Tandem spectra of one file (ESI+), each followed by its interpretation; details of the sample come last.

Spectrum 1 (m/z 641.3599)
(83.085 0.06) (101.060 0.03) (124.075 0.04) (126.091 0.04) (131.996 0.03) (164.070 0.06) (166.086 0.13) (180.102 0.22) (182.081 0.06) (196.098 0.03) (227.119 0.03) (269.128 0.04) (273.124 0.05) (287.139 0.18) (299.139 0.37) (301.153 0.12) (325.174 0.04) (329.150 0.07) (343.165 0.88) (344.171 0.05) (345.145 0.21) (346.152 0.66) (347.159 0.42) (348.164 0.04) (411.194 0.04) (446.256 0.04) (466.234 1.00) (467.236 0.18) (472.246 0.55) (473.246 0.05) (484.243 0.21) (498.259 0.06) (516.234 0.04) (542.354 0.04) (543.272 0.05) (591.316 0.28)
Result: No annotation. Eluted at 232 s.

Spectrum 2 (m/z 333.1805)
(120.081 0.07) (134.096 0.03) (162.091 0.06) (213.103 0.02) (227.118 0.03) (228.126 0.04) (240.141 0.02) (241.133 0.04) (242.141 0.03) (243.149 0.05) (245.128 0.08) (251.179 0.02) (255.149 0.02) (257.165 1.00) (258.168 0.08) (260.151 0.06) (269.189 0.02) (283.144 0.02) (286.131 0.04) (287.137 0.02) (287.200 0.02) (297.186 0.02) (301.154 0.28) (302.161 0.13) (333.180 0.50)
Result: C18H25N2O4+; most likely C18H24N2O4 as [M+H]+. No structure assigned. Confidence 0.98. Eluted at 234 s.

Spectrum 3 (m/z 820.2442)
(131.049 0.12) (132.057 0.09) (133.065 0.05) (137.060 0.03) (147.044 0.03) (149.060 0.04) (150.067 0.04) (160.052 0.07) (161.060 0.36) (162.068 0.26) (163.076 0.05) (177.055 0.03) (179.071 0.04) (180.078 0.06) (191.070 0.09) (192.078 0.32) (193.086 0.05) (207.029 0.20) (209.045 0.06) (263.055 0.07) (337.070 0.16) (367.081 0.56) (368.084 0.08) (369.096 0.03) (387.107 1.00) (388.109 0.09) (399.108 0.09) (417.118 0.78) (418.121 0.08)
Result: Not annotated. Eluted at 234 s.

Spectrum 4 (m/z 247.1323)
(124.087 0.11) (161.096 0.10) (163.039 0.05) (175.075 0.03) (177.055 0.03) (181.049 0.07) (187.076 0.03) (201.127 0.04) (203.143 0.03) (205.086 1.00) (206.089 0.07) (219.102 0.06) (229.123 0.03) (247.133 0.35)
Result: The ion is C15H19O3+. Confidence 1.00. Eluted at 235 s.

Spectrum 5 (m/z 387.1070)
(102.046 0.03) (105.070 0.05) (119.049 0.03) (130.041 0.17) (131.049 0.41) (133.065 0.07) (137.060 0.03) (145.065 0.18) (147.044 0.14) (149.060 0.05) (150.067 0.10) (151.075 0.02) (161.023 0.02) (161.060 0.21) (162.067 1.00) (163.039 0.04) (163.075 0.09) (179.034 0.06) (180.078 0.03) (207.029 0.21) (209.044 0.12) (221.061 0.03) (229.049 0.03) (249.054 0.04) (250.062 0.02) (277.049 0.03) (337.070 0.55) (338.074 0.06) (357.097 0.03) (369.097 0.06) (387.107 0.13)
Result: Main product ions: 337.070 C19H13O6+, 161.060 C10H9O2+, 131.049 C9H7O+. Cleomiscosin A, C20H18O8, [M+H]+, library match (level 2). SMILES COc1cc(C2Oc3c(OC)cc4ccc(=O)oc4c3OC2CO)ccc1O. (Lignans, neolignans and related compounds > Coumarinolignans) Co-elutes with scan 3, which gives this ion as a fragment: possibly formed in the source. Eluted at 236 s.

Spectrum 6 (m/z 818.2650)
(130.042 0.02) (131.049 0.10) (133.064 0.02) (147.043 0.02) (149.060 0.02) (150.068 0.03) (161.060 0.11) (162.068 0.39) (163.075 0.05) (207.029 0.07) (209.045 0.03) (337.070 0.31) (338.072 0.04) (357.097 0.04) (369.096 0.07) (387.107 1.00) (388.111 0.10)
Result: Unassigned. Eluted at 236 s.

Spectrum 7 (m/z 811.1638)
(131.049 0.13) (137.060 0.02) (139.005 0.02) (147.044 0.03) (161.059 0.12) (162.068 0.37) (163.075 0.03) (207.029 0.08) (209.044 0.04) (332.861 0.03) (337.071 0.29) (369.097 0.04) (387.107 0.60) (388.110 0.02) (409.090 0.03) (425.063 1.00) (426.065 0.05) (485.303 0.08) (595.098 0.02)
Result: No annotation. Eluted at 237 s.

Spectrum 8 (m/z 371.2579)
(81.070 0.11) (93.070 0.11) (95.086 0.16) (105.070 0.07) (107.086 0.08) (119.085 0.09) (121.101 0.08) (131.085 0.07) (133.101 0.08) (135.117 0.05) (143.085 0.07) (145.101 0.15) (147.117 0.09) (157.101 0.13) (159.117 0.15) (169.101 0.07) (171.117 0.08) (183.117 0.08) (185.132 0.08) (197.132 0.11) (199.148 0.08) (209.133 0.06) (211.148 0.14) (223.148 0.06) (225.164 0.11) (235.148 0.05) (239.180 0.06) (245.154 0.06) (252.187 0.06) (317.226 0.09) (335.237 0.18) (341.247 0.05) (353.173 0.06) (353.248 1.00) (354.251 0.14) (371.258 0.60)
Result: Peaks explained: 353.248 C24H33O2+, 335.237 C24H31O+, 95.086 C7H11+. The ion is C24H35O3+. Likely class: Steroids and steroid derivatives. Confidence 1.00. Eluted at 238 s.

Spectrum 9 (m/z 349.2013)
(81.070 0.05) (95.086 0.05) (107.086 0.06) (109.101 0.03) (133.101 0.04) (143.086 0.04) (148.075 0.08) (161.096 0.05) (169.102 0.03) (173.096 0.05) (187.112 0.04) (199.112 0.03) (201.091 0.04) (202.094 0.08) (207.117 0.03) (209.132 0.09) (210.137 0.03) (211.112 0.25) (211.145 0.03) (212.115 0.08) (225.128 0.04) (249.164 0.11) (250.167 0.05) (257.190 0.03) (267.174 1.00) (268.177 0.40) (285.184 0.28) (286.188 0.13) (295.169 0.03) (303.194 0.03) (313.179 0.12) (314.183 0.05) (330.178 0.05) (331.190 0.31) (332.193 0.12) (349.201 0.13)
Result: C20H29O5+; most likely C20H28O5 as [M+H]+. No structure assigned. Likely class: Prenol lipids. Confidence 0.96. Eluted at 238 s.

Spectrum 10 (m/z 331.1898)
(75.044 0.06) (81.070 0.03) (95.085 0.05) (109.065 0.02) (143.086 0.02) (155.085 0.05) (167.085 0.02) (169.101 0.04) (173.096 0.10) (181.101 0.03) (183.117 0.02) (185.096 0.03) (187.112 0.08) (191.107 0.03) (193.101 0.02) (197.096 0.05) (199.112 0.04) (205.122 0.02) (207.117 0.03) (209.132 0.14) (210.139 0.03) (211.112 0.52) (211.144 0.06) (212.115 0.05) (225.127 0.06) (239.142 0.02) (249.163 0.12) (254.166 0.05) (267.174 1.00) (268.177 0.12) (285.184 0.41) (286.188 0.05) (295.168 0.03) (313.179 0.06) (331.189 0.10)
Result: The ion is C20H27O4+. Likely class: Prenol lipids. Confidence 1.00. Eluted at 239 s.

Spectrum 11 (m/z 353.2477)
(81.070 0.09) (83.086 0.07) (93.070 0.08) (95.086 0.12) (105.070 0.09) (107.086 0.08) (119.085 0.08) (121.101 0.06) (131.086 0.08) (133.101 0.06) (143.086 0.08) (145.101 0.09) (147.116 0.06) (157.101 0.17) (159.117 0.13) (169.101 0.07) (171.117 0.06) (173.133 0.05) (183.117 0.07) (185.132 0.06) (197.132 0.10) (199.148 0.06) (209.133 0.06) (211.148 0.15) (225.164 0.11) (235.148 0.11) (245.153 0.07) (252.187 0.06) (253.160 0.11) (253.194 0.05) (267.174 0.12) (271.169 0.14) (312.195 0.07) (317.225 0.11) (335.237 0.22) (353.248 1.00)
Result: Assigned ions: 335.237 C24H31O+, 211.148 C16H19+, 157.101 C12H13+. The ion is C24H33O2+. Likely class: Steroids and steroid derivatives. Possibly formed in the source. Confidence 1.00. Eluted at 239 s.

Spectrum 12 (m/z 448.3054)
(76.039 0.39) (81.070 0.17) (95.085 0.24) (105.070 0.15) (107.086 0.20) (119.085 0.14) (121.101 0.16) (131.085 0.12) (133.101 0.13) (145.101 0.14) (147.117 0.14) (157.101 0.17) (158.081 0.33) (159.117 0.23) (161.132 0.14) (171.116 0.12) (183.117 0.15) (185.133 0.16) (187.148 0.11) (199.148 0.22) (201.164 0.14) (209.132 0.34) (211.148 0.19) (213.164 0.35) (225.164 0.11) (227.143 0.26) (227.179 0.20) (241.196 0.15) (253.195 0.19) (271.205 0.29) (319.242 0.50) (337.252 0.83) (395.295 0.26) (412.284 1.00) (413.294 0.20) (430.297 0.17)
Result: The ion is C26H42NO5+. Likely class: Steroids and steroid derivatives. Confidence 1.00. Eluted at 243 s.

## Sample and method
Source: Mus musculus
MS platform: Q Exactive
Preparation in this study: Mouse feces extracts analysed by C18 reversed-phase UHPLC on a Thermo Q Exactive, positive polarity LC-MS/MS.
Genotype: wild type
Medium: high-fat diet
Material: feces
Dataset: SEED - Fpr1
